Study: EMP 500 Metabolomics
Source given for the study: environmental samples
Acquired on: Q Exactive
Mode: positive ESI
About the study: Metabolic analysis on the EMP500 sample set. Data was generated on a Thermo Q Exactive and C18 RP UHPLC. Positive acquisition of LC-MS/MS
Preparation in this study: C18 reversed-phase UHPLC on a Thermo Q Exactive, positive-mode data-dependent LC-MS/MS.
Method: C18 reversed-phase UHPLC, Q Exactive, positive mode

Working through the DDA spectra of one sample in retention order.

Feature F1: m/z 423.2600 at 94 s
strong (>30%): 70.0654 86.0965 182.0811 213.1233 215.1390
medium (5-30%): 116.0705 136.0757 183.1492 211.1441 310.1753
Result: Likely formula C21H34N4O5 ([M+H]+, ion C21H35N4O5+). Likely class: Polypeptides.
Peak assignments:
  70.0654 = C4H8N+
  86.0965 = C5H12N+
  116.0705 = C5H10NO2+
  136.0757 = C8H10NO+
  182.0811 = C9H12NO3+
  183.1492 = C10H19N2O+
  211.1441 = C11H19N2O2+
  213.1233 = C10H17N2O3+
  215.1390 = C10H19N2O3+
  310.1753 = C15H24N3O4+ (loss of C6H11NO)
Structure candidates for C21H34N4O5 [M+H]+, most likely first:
  CC(C)CC(N)C(=O)N1CCCC1C(=O)N1CCCC1C(=O)N1CCCC1C(=O)O (in silico) (0.12)
  CCC(C)C(N)C(=O)N1CCCC1C(=O)N1CCCC1C(=O)N1CCCC1C(=O)O (in silico) (0.09)
  none of these (0.79)

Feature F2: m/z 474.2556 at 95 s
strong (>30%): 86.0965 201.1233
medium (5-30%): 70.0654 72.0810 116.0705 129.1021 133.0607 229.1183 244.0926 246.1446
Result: Composition C20H36N5O8+; not identified further.
Peak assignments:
  70.0654 = C4H8N+
  72.0810 = C4H10N+
  86.0965 = C5H12N+
  116.0705 = C5H10NO2+
  129.1021 = C6H13N2O+
  133.0607 = C4H9N2O3+
  201.1233 = C9H17N2O3+
  229.1183 = C10H17N2O4+
  244.0926 = C9H14N3O5+
  246.1446 = C10H20N3O4+

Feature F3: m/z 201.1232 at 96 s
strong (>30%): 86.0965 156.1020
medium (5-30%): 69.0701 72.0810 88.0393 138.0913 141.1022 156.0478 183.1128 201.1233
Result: Composition C9H17N2O3+; not identified further. Co-elutes with F2, which gives this ion as a fragment: possibly formed in the source.
Peak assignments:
  69.0701 = C5H9+ (loss of C4H8N2O3)
  72.0810 = C4H10N+ (loss of C5H7NO3)
  86.0965 = C5H12N+ (loss of C4H5NO3)
  88.0393 = C3H6NO2+ (loss of C6H11NO)
  138.0913 = C8H12NO+ (loss of CH5NO2)
  141.1022 = C7H13N2O+ (loss of C2H4O2)
  156.1020 = C8H14NO2+ (loss of CH3NO)
  183.1128 = C9H15N2O2+ (loss of H2O)
  201.1233 = C9H17N2O3+ precursor

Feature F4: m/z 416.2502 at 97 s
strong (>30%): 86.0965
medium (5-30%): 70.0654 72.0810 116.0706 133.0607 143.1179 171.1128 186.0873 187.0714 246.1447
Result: Likely formula C18H33N5O6 ([M+H]+, ion C18H34N5O6+).
Peak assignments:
  70.0654 = C4H8N+
  72.0810 = C4H10N+
  86.0965 = C5H12N+
  116.0706 = C5H10NO2+
  133.0607 = C4H9N2O3+
  143.1179 = C7H15N2O+
  171.1128 = C8H15N2O2+
  186.0873 = C7H12N3O3+
  187.0714 = C7H11N2O4+
  246.1447 = C10H20N3O4+ (loss of C8H14N2O2)

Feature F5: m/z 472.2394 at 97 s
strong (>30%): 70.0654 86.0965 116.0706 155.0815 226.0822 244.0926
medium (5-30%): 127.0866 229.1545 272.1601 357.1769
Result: Likely formula C20H33N5O8 ([M+H]+, ion C20H34N5O8+).
Peak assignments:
  70.0654 = C4H8N+
  86.0965 = C5H12N+
  116.0706 = C5H10NO2+
  127.0866 = C6H11N2O+
  155.0815 = C7H11N2O2+
  226.0822 = C9H12N3O4+
  229.1545 = C11H21N2O3+
  244.0926 = C9H14N3O5+
  272.1601 = C12H22N3O4+
  357.1769 = C15H25N4O6+ (loss of C5H9NO2)
Structure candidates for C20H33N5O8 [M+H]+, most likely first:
  CC(C)CC(NC(=O)C(CCC(N)=O)NC(=O)C(N)CC(=O)O)C(=O)N1CCCC1C(=O)O (in silico) (0.05)
  CCC(C)C(NC(=O)C(CCC(N)=O)NC(=O)C(N)CC(=O)O)C(=O)N1CCCC1C(=O)O (in silico) (0.05)
  CCC(C)C(NC(=O)C(CC(=O)O)NC(=O)C(N)CCC(N)=O)C(=O)N1CCCC1C(=O)O (in silico) (0.03)
  none of these (0.87)

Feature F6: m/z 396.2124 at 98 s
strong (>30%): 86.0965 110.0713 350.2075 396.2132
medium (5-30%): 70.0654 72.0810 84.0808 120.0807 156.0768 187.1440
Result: Likely formula C19H29N3O6 ([M+H]+, ion C19H30N3O6+).
Peak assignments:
  70.0654 = C4H8N+
  72.0810 = C4H10N+
  84.0808 = C5H10N+
  86.0965 = C5H12N+
  110.0713 = C5H8N3+
  120.0807 = C8H10N+
  156.0768 = C6H10N3O2+
  187.1440 = C9H19N2O2+
  350.2075 = C18H28N3O4+ (loss of CH2O2)
  396.2132 = C19H30N3O6+ precursor

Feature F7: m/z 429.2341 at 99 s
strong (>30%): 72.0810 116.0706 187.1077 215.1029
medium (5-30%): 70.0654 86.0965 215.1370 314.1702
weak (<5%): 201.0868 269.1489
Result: Likely formula C19H32N4O7 ([M+H]+, ion C19H33N4O7+).
Peak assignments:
  70.0654 = C4H8N+
  72.0810 = C4H10N+
  86.0965 = C5H12N+
  116.0706 = C5H10NO2+
  187.1077 = C8H15N2O3+
  215.1029 = C9H15N2O4+
  269.1489 = C13H21N2O4+ (loss of C6H12N2O3)
  314.1702 = C14H24N3O5+ (loss of C5H9NO2)

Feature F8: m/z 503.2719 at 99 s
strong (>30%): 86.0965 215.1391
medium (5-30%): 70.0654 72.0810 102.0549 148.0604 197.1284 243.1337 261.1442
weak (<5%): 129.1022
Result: Composition C22H39N4O9+; not identified further. Likely class: Polypeptides.
Peak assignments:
  70.0654 = C4H8N+
  72.0810 = C4H10N+
  86.0965 = C5H12N+
  102.0549 = C4H8NO2+
  129.1022 = C6H13N2O+
  148.0604 = C5H10NO4+
  197.1284 = C10H17N2O2+
  215.1391 = C10H19N2O3+
  243.1337 = C11H19N2O4+
  261.1442 = C11H21N2O5+

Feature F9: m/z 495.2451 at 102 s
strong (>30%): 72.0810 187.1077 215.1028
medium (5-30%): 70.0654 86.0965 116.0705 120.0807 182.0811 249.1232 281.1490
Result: Likely formula C23H34N4O8 ([M+H]+, ion C23H35N4O8+). Likely class: Polypeptides.
Peak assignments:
  70.0654 = C4H8N+
  72.0810 = C4H10N+
  86.0965 = C5H12N+
  116.0705 = C5H10NO2+
  120.0807 = C8H10N+
  182.0811 = C9H12NO3+
  187.1077 = C8H15N2O3+
  215.1028 = C9H15N2O4+
  249.1232 = C13H17N2O3+
  281.1490 = C14H21N2O4+
Structure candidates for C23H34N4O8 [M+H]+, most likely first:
  CC(C)C(NC(=O)C(N)CC(=O)O)C(=O)NC(C(=O)NC(Cc1ccc(O)cc1)C(=O)O)C(C)C (in silico) (0.09)
  CCCC(NC(=O)C(N)CC(=O)O)C(=O)NC(C(=O)NC(Cc1ccc(O)cc1)C(=O)O)C(C)C (0.04)
  none of these (0.87)

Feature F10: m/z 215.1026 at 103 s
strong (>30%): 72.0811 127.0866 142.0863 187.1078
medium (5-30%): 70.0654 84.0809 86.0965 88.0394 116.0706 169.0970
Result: Composition C9H15N2O4+; not identified further. May be an in-source fragment of F9.
Peak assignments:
  70.0654 = C4H8N+ (loss of C5H7NO4)
  72.0811 = C4H10N+ (loss of C5H5NO4)
  84.0809 = C5H10N+ (loss of C4H5NO4)
  86.0965 = C5H12N+ (loss of C4H3NO4)
  88.0394 = C3H6NO2+ (loss of C6H9NO2)
  116.0706 = C5H10NO2+ (loss of C4H5NO2)
  127.0866 = C6H11N2O+ (loss of C3H4O3)
  142.0863 = C7H12NO2+ (loss of C2H3NO2)
  169.0970 = C8H13N2O2+ (loss of CH2O2)
  187.1078 = C8H15N2O3+ (loss of CO)

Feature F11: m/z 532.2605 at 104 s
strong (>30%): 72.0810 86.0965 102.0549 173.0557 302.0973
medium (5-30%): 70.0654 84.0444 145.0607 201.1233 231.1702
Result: Likely formula C22H37N5O10 ([M+H]+, ion C22H38N5O10+).
Peak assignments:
  70.0654 = C4H8N+
  72.0810 = C4H10N+
  84.0444 = C4H6NO+
  86.0965 = C5H12N+
  102.0549 = C4H8NO2+
  145.0607 = C5H9N2O3+
  173.0557 = C6H9N2O4+
  201.1233 = C9H17N2O3+
  231.1702 = C11H23N2O3+
  302.0973 = C11H16N3O7+

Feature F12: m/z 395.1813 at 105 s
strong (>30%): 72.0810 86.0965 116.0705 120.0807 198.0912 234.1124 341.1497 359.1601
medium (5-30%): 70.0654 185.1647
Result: Composition C19H27N2O7+; not identified further. Likely class: Carboxylic acids and derivatives.
Peak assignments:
  70.0654 = C4H8N+
  72.0810 = C4H10N+
  86.0965 = C5H12N+
  116.0705 = C5H10NO2+
  120.0807 = C8H10N+
  185.1647 = C10H21N2O+
  198.0912 = C13H12NO+ (loss of C6H15NO6)
  234.1124 = C13H16NO3+ (loss of C6H11NO4)
  341.1497 = C19H21N2O4+ (loss of 3 H2O)
  359.1601 = C19H23N2O5+ (loss of 2 H2O)

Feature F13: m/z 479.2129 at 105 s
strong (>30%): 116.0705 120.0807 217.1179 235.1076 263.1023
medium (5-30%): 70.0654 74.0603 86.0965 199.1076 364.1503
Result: Likely formula C22H30N4O8 ([M+H]+, ion C22H31N4O8+). Likely class: Polypeptides.
Peak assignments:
  70.0654 = C4H8N+
  74.0603 = C3H8NO+
  86.0965 = C5H12N+
  116.0705 = C5H10NO2+
  120.0807 = C8H10N+
  199.1076 = C9H15N2O3+
  217.1179 = C9H17N2O4+
  235.1076 = C12H15N2O3+
  263.1023 = C13H15N2O4+
  364.1503 = C17H22N3O6+ (loss of C5H9NO2)
Structure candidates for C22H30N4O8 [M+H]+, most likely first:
  CC(O)C(NC(=O)C(Cc1ccccc1)NC(=O)C(N)CC(=O)O)C(=O)N1CCCC1C(=O)O (in silico) (0.20)
  none of these (0.80)

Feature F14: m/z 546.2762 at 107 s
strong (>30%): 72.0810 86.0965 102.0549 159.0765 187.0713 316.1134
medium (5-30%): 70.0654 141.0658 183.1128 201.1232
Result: Likely formula C23H39N5O10 ([M+H]+, ion C23H40N5O10+).
Peak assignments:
  70.0654 = C4H8N+
  72.0810 = C4H10N+
  86.0965 = C5H12N+
  102.0549 = C4H8NO2+
  141.0658 = C6H9N2O2+
  159.0765 = C6H11N2O3+
  183.1128 = C9H15N2O2+
  187.0713 = C7H11N2O4+
  201.1232 = C9H17N2O3+
  316.1134 = C12H18N3O7+

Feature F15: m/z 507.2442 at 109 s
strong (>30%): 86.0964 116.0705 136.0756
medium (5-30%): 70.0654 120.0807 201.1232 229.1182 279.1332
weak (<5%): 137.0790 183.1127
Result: Likely formula C24H34N4O8 ([M+H]+, ion C24H35N4O8+). Likely class: Polypeptides.
Peak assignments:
  70.0654 = C4H8N+
  86.0964 = C5H12N+
  116.0705 = C5H10NO2+
  120.0807 = C8H10N+
  136.0756 = C8H10NO+
  183.1127 = C9H15N2O2+
  201.1232 = C9H17N2O3+
  229.1182 = C10H17N2O4+
  279.1332 = C14H19N2O4+

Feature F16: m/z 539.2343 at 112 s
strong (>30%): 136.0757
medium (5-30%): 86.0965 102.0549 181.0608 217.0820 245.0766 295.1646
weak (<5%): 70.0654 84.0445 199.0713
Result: Likely formula C24H34N4O10 ([M+H]+, ion C24H35N4O10+). Likely class: Polypeptides.
Peak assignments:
  70.0654 = C4H8N+
  84.0445 = C4H6NO+
  86.0965 = C5H12N+
  102.0549 = C4H8NO2+
  136.0757 = C8H10NO+
  181.0608 = C8H9N2O3+
  199.0713 = C8H11N2O4+
  217.0820 = C8H13N2O5+
  245.0766 = C9H13N2O6+
  295.1646 = C15H23N2O4+

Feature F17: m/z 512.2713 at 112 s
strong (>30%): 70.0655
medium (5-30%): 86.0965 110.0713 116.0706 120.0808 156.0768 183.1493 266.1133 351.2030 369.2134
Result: Likely formula C23H37N5O8 ([M+H]+, ion C23H38N5O8+). Likely class: Polypeptides.
Peak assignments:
  70.0655 = C4H8N+
  86.0965 = C5H12N+
  110.0713 = C5H8N3+
  116.0706 = C5H10NO2+
  120.0808 = C8H10N+
  156.0768 = C6H10N3O2+
  183.1493 = C10H19N2O+
  266.1133 = C12H16N3O4+
  369.2134 = C17H29N4O5+ (loss of C6H9NO3)

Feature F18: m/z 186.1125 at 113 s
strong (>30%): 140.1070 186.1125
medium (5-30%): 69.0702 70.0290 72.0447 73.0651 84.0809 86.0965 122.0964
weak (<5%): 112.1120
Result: Level 3: related to the [M+H]+ ion of 2-methyl-2-(piperidin-1-yl)propanoic acid, CC(C)(C(=O)O)N1CCCCC1, with +O -H2 (+13.9793 Da). That gives C9H15NO3 ([M+H]+). The link is tentative.
Peak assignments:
  69.0702 = C5H9+ (loss of C4H7NO3)
  70.0290 = C3H4NO+ (loss of C6H12O2)
  72.0447 = C3H6NO+ (loss of C6H10O2)
  84.0809 = C5H10N+ (loss of C4H6O3)
  86.0965 = C5H12N+ (loss of C4H4O3)
  140.1070 = C8H14NO+ (loss of CH2O2)
  186.1125 = C9H16NO3+ precursor

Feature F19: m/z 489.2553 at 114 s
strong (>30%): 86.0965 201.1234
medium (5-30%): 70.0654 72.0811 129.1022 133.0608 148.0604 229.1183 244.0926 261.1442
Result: Likely formula C21H36N4O9 ([M+H]+, ion C21H37N4O9+). Likely class: Polypeptides.
Peak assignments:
  70.0654 = C4H8N+
  72.0811 = C4H10N+
  86.0965 = C5H12N+
  129.1022 = C6H13N2O+
  133.0608 = C4H9N2O3+
  148.0604 = C5H10NO4+
  201.1234 = C9H17N2O3+
  229.1183 = C10H17N2O4+
  244.0926 = C9H14N3O5+
  261.1442 = C11H21N2O5+

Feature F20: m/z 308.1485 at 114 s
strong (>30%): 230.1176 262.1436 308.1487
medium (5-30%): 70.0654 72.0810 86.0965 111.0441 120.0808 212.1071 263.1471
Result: Likely formula C16H21NO5 ([M+H]+, ion C16H22NO5+).
Peak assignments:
  70.0654 = C4H8N+
  72.0810 = C4H10N+
  86.0965 = C5H12N+
  111.0441 = C6H7O2+ (loss of C10H15NO3)
  120.0808 = C8H10N+ (loss of C8H12O5)
  212.1071 = C14H14NO+ (loss of C2H8O4)
  230.1176 = C14H16NO2+ (loss of C2H6O3)
  262.1436 = C15H20NO3+ (loss of CH2O2)
  308.1487 = C16H22NO5+ precursor

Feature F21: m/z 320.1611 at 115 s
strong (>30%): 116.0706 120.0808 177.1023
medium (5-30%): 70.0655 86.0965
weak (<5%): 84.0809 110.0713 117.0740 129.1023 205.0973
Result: Likely formula C16H21N3O4 ([M+H]+, ion C16H22N3O4+). Likely class: Carboxylic acids and derivatives.
Peak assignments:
  70.0655 = C4H8N+
  86.0965 = C5H12N+
  116.0706 = C5H10NO2+
  120.0808 = C8H10N+
  177.1023 = C10H13N2O+ (loss of C6H9NO3)
  205.0973 = C11H13N2O2+ (loss of C5H9NO2)
Structure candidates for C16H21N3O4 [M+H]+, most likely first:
  Gly-Phe-Pro, NCC(=O)NC(Cc1ccccc1)C(=O)N1CCCC1C(=O)O (0.46)
  Phe-Gly-Pro, NC(Cc1ccccc1)C(=O)NCC(=O)N1CCCC1C(=O)O (0.09)
  none of these (0.45)

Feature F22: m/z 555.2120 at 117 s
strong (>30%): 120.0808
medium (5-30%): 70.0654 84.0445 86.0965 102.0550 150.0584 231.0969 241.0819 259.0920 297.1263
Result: Composition C24H35N4O9S+; not identified further. Likely class: Polypeptides.
Peak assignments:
  70.0654 = C4H8N+
  84.0445 = C4H6NO+
  86.0965 = C5H12N+
  102.0550 = C4H8NO2+
  120.0808 = C8H10N+
  150.0584 = C5H12NO2S+
  231.0969 = C9H15N2O5+
  241.0819 = C10H13N2O5+
  259.0920 = C10H15N2O6+

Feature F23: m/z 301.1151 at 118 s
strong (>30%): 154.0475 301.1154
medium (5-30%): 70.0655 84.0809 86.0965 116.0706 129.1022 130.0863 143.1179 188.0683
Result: Likely formula C14H18N2O4 ([M+Na]+, ion C14H18N2NaO4+).
Peak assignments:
  70.0655 = C4H8N+
  84.0809 = C5H10N+
  86.0965 = C5H12N+
  116.0706 = C5H10NO2+ (loss of C9H8NNaO2)
  129.1022 = C6H13N2O+ (loss of C8H5NaO3)
  130.0863 = C6H12NO2+ (loss of C8H6NNaO2)
  143.1179 = C7H15N2O+ (loss of C7H3NaO3)
  154.0475 = C5H9NNaO3+ (loss of C9H9NO)
  188.0683 = C9H11NNaO2+ (loss of C5H7NO2)
  301.1154 = C14H18N2NaO4+ precursor
Structure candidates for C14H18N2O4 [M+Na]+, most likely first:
  2-(2-acetamidopropanoylamino)-3-phenylpropanoic acid, CC(=O)NC(C)C(=O)NC(Cc1ccccc1)C(=O)O (0.31)
  none of these (0.69)

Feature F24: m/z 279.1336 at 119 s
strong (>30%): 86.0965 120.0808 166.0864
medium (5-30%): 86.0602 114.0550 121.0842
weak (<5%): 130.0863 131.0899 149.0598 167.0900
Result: Composition C14H19N2O4+; not identified further. Likely class: Carboxylic acids and derivatives. Possibly formed in the source.
Peak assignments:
  86.0602 = C4H8NO+ (loss of C10H11NO3)
  86.0965 = C5H12N+ (loss of C9H7NO4)
  114.0550 = C5H8NO2+ (loss of C9H11NO2)
  120.0808 = C8H10N+ (loss of C6H9NO4)
  166.0864 = C9H12NO2+ (loss of C5H7NO2)

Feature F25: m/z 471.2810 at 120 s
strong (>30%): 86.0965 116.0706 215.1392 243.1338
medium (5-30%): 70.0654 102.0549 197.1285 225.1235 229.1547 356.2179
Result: Likely formula C22H38N4O7 ([M+H]+, ion C22H39N4O7+).
Peak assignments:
  70.0654 = C4H8N+
  86.0965 = C5H12N+
  102.0549 = C4H8NO2+
  116.0706 = C5H10NO2+
  197.1285 = C10H17N2O2+
  215.1392 = C10H19N2O3+
  225.1235 = C11H17N2O3+
  229.1547 = C11H21N2O3+
  243.1338 = C11H19N2O4+
  356.2179 = C17H30N3O5+ (loss of C5H9NO2)

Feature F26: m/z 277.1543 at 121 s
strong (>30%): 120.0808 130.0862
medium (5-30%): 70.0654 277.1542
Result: Likely formula C15H20N2O3 ([M+H]+, ion C15H21N2O3+). Likely class: Carboxylic acids and derivatives.
Peak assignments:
  70.0654 = C4H8N+
  120.0808 = C8H10N+ (loss of C7H11NO3)
  130.0862 = C6H12NO2+ (loss of C9H9NO)
  277.1542 = C15H21N2O3+ precursor
Structure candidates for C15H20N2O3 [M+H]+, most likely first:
  COC(=O)C1CCCN1C(=O)C(N)Cc1ccccc1 (in silico) (0.14)
  none of these (0.86)

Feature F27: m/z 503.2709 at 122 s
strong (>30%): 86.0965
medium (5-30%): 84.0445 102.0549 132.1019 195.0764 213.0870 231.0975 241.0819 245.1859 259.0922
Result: Likely formula C22H38N4O9 ([M+H]+, ion C22H39N4O9+). Likely class: Polypeptides.
Peak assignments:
  84.0445 = C4H6NO+
  86.0965 = C5H12N+
  102.0549 = C4H8NO2+
  132.1019 = C6H14NO2+
  195.0764 = C9H11N2O3+
  213.0870 = C9H13N2O4+
  231.0975 = C9H15N2O5+
  241.0819 = C10H13N2O5+
  245.1859 = C12H25N2O3+
  259.0922 = C10H15N2O6+

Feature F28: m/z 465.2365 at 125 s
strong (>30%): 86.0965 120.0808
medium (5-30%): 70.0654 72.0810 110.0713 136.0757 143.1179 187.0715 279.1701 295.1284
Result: Likely formula C22H32N4O7 ([M+H]+, ion C22H33N4O7+). Likely class: Polypeptides.
Peak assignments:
  70.0654 = C4H8N+
  72.0810 = C4H10N+
  86.0965 = C5H12N+
  110.0713 = C5H8N3+
  120.0808 = C8H10N+
  136.0757 = C8H10NO+
  143.1179 = C7H15N2O+
  187.0715 = C7H11N2O4+
  279.1701 = C15H23N2O3+ (loss of C7H10N2O4)
  295.1284 = C14H19N2O5+ (loss of C8H14N2O2)

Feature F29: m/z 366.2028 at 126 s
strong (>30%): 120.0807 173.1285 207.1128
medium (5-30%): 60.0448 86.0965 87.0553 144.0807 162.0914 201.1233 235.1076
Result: Ion C18H28N3O5+; neutral C18H27N3O5, RDBE 7; structure open.
Peak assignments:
  60.0448 = C2H6NO+
  86.0965 = C5H12N+
  87.0553 = C3H7N2O+
  120.0807 = C8H10N+
  144.0807 = C10H10N+
  162.0914 = C10H12NO+
  173.1285 = C8H17N2O2+ (loss of C10H11NO3)
  201.1233 = C9H17N2O3+ (loss of C9H11NO2)
  207.1128 = C11H15N2O2+ (loss of C7H13NO3)
  235.1076 = C12H15N2O3+ (loss of C6H13NO2)

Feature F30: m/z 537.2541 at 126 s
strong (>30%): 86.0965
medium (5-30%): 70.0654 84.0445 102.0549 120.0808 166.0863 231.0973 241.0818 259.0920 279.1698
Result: Likely formula C25H36N4O9 ([M+H]+, ion C25H37N4O9+). Likely class: Polypeptides.
Peak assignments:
  70.0654 = C4H8N+
  84.0445 = C4H6NO+
  86.0965 = C5H12N+
  102.0549 = C4H8NO2+
  120.0808 = C8H10N+
  166.0863 = C9H12NO2+
  231.0973 = C9H15N2O5+
  241.0818 = C10H13N2O5+
  259.0920 = C10H15N2O6+
  279.1698 = C15H23N2O3+
Structure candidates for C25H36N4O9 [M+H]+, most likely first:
  CCC(C)C(N)C(=O)NC(CCC(=O)O)C(=O)NC(CCC(=O)O)C(=O)NC(Cc1ccccc1)C(=O)O (0.06)
  CC(C)CC(NC(=O)C(CCC(=O)O)NC(=O)C(N)CCC(=O)O)C(=O)NC(Cc1ccccc1)C(=O)O (in silico) (0.05)
  CC(C)CC(N)C(=O)NC(CCC(=O)O)C(=O)NC(CCC(=O)O)C(=O)NC(Cc1ccccc1)C(=O)O (in silico) (0.03)
  none of these (0.86)

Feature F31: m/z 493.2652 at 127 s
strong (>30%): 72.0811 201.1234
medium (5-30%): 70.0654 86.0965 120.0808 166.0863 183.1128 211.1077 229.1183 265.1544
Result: Level 3: related to the [M+H]+ ion of Glu-Val-Phe, CC(C)C(NC(=O)C(N)CCC(=O)O)C(=O)NC(Cc1ccccc1)C(=O)O, with +C5H9NO (+99.0684 Da). That gives C24H36N4O7 ([M+H]+). Suggests a valine-size residue added. Treat the relationship as a lead only.
Peak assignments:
  70.0654 = C4H8N+
  72.0811 = C4H10N+
  86.0965 = C5H12N+
  120.0808 = C8H10N+
  166.0863 = C9H12NO2+
  183.1128 = C9H15N2O2+
  201.1234 = C9H17N2O3+
  211.1077 = C10H15N2O3+
  229.1183 = C10H17N2O4+
  265.1544 = C14H21N2O3+

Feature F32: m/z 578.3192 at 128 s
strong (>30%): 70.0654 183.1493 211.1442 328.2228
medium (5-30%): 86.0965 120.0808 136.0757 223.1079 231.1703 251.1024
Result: Likely formula C28H43N5O8 ([M+H]+, ion C28H44N5O8+).
Peak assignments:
  70.0654 = C4H8N+
  86.0965 = C5H12N+
  120.0808 = C8H10N+
  136.0757 = C8H10NO+
  183.1493 = C10H19N2O+
  211.1442 = C11H19N2O2+
  223.1079 = C11H15N2O3+
  231.1703 = C11H23N2O3+
  251.1024 = C12H15N2O4+
  328.2228 = C16H30N3O4+

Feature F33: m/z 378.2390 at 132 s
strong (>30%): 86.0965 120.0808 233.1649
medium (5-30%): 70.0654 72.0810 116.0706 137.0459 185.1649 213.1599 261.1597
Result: Likely formula C20H31N3O4 ([M+H]+, ion C20H32N3O4+).
Peak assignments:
  70.0654 = C4H8N+
  72.0810 = C4H10N+
  86.0965 = C5H12N+
  116.0706 = C5H10NO2+
  120.0808 = C8H10N+
  185.1649 = C10H21N2O+ (loss of C10H11NO3)
  213.1599 = C11H21N2O2+ (loss of C9H11NO2)
  233.1649 = C14H21N2O+ (loss of C6H11NO3)
  261.1597 = C15H21N2O2+ (loss of C5H11NO2)
Structure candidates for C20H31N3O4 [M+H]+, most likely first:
  Ile-Phe-Val, CCC(C)C(N)C(=O)NC(Cc1ccccc1)C(=O)NC(C(=O)O)C(C)C (0.23)
  Leu-Phe-Val, CC(C)CC(N)C(=O)NC(Cc1ccccc1)C(=O)NC(C(=O)O)C(C)C (0.05)
  Leu-Val-Phe, CC(C)CC(N)C(=O)NC(C(=O)NC(Cc1ccccc1)C(=O)O)C(C)C (0.04)
  none of these (0.68)

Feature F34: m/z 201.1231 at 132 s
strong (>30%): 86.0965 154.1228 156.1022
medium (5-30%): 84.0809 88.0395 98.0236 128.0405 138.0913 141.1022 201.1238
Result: Composition C9H17N2O3+; not identified further. Possibly formed in the source.
Peak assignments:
  84.0809 = C5H10N+ (loss of C4H7NO3)
  86.0965 = C5H12N+ (loss of C4H5NO3)
  88.0395 = C3H6NO2+ (loss of C6H11NO)
  98.0236 = C4H4NO2+ (loss of C5H13NO)
  138.0913 = C8H12NO+ (loss of CH5NO2)
  141.1022 = C7H13N2O+ (loss of C2H4O2)
  156.1022 = C8H14NO2+ (loss of CH3NO)
  201.1238 = C9H17N2O3+ precursor

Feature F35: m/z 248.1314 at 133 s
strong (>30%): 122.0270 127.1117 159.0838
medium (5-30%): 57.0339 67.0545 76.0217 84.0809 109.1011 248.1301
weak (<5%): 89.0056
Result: Likely formula C11H21NO3S ([M+H]+, ion C11H22NO3S+). Likely class: Carboxylic acids and derivatives.
Peak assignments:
  57.0339 = C3H5O+ (loss of C8H17NO2S)
  67.0545 = C5H7+ (loss of C6H15NO3S)
  76.0217 = C2H6NS+ (loss of C9H16O3)
  84.0809 = C5H10N+ (loss of C6H12O3S)
  109.1011 = C8H13+ (loss of C3H9NO3S)
  122.0270 = C3H8NO2S+ (loss of C8H14O)
  127.1117 = C8H15O+ (loss of C3H7NO2S)
  159.0838 = C8H15OS+ (loss of C3H7NO2)
  248.1301 = C11H22NO3S+ precursor
Structure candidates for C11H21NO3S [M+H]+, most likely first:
  CCCCCC(=O)CCSCC(N)C(=O)O (in silico) (0.16)
  none of these (0.84)

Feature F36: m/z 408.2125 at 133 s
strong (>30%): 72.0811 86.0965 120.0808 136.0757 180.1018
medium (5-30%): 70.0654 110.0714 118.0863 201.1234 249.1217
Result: Likely formula C20H29N3O6 ([M+H]+, ion C20H30N3O6+). Likely class: Polypeptides.
Peak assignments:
  70.0654 = C4H8N+
  72.0811 = C4H10N+
  86.0965 = C5H12N+
  110.0714 = C5H8N3+
  118.0863 = C5H12NO2+
  120.0808 = C8H10N+
  136.0757 = C8H10NO+
  180.1018 = C10H14NO2+
  201.1234 = C9H17N2O3+

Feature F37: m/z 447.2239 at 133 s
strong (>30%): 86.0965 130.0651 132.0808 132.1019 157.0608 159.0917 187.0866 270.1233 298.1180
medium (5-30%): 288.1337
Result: Composition C22H31N4O6+; not identified further. Likely class: Polypeptides. Possibly formed in the source.
Peak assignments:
  86.0965 = C5H12N+
  130.0651 = C9H8N+
  132.0808 = C9H10N+
  132.1019 = C6H14NO2+
  157.0608 = C6H9N2O3+
  159.0917 = C10H11N2+
  187.0866 = C11H11N2O+
  270.1233 = C15H16N3O2+ (loss of C7H15NO4)
  288.1337 = C15H18N3O3+ (loss of C7H13NO3)
  298.1180 = C16H16N3O3+ (loss of C6H15NO3)

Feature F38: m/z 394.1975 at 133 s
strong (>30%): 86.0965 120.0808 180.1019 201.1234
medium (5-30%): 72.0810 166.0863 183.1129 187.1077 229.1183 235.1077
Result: Likely formula C19H27N3O6 ([M+H]+, ion C19H28N3O6+). Likely class: Polypeptides.
Peak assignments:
  72.0810 = C4H10N+
  86.0965 = C5H12N+
  120.0808 = C8H10N+
  166.0863 = C9H12NO2+
  180.1019 = C10H14NO2+
  183.1129 = C9H15N2O2+
  187.1077 = C8H15N2O3+
  201.1234 = C9H17N2O3+ (loss of C10H11NO3)
  229.1183 = C10H17N2O4+ (loss of C9H11NO2)
  235.1077 = C12H15N2O3+ (loss of C7H13NO3)
Structure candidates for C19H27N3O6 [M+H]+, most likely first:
  Asp-Ile-Phe, CCC(C)C(NC(=O)C(N)CC(=O)O)C(=O)NC(Cc1ccccc1)C(=O)O (0.52)
  Asp-Leu-Phe, CC(C)CC(NC(=O)C(N)CC(=O)O)C(=O)NC(Cc1ccccc1)C(=O)O (0.07)
  none of these (0.41)
